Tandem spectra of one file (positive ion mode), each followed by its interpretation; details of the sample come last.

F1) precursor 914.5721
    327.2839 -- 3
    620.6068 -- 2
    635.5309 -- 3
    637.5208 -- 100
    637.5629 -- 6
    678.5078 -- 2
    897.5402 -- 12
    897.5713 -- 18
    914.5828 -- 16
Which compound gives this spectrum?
Lipid: PI 39:6 (C48H81O13P, [M+NH4]+). RT = 330 s.
Annotated peaks: 914.5828 = C48H85NO13P+ precursor; 897.5713 = C48H84NO12P+•

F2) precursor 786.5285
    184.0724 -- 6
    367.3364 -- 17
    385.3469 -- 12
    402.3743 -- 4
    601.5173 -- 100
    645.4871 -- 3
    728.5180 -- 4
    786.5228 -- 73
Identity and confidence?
PS 36:3, C42H76NO10P, [M+H]+; phosphatidylserine by its class-specific fragments. RT = 345 s.
Annotated peaks: 786.5228 = C42H77NO10P+ precursor; 601.5173 = C39H69O4+; 385.3469 = C27H45O+; 367.3364 = C27H43+

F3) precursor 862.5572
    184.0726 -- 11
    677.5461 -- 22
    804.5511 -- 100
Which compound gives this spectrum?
[M+H]+ of PS 42:7, C48H80NO10P. RT = 345 s.
Annotated peaks: 804.5511 = C46H79NO8P+; 184.0726 = C5H15NO4P+

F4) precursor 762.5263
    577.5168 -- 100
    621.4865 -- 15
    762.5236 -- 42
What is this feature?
PS 34:1, C40H76NO10P, [M+H]+; phosphatidylserine by its class-specific fragments. RT = 347 s.
Annotated peaks: 762.5236 = C40H77NO10P+ precursor; 621.4865 = C34H70O7P+; 577.5168 = C37H69O4+

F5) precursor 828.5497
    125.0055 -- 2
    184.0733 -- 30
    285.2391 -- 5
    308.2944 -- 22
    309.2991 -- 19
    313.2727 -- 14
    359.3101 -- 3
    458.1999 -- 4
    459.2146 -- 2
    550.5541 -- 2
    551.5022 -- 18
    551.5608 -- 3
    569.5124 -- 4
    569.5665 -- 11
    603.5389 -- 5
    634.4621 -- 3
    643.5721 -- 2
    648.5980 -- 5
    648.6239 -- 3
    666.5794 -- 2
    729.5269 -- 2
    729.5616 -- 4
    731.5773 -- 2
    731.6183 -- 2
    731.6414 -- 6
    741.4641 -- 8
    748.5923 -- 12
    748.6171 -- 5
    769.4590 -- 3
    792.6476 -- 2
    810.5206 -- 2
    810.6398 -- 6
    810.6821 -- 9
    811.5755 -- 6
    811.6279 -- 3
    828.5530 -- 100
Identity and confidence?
Lipid: PC 40:9 (C48H78NO8P, [M+H]+). RT = 351 s.
Annotated peaks: 828.5530 = C48H79NO8P+ precursor; 748.5923 = C48H78NO5+; 634.4621 = C37H65NO5P+; 569.5665 = C40H73O+; 551.5022 = C35H67O4+; 550.5541 = C36H72NO2+; 459.2146 = C22H36O8P+; 313.2727 = C19H37O3+; 308.2944 = C20H38NO+; 184.0733 = C5H15NO4P+

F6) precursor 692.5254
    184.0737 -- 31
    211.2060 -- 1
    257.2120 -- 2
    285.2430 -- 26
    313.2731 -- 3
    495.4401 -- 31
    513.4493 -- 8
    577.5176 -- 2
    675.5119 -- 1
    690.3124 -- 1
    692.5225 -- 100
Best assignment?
monogalactosyldiacylglycerol; MGDG 14:0_14:0; C37H70O10; [M+NH4]+. RT = 352 s.
Annotated peaks: 513.4493 = C31H61O5+; 495.4401 = C31H59O4+; 313.2731 = C19H37O3+; 285.2430 = C17H33O3+; 257.2120 = C15H29O3+

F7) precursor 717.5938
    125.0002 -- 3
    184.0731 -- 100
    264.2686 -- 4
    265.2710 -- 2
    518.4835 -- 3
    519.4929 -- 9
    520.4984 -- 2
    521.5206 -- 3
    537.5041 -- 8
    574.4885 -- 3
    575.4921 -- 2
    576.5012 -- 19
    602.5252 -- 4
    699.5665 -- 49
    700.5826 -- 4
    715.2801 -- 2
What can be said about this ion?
[M+H]+ of SM 35:1;O2, C40H81N2O6P. RT = 357 s.
Annotated peaks: 602.5252 = C35H73NO4P+; 537.5041 = C38H65O+; 264.2686 = C18H34N+; 184.0731 = C5H15NO4P+

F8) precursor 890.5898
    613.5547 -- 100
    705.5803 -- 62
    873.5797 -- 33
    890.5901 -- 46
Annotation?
Level 3: PS 44:7 | C50H84NO10P | [M+H]+. RT = 368 s.
Annotated peaks: 890.5901 = C50H85NO10P+ precursor; 613.5547 = C41H73O3+

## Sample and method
Species: Mus musculus
Run details: treatment: control diet; method: QTOF positive mode; material: sciatic nerve; genotype: wild type; time: 36 weeks of age; strain: BL6 (C57BL/6J)
Data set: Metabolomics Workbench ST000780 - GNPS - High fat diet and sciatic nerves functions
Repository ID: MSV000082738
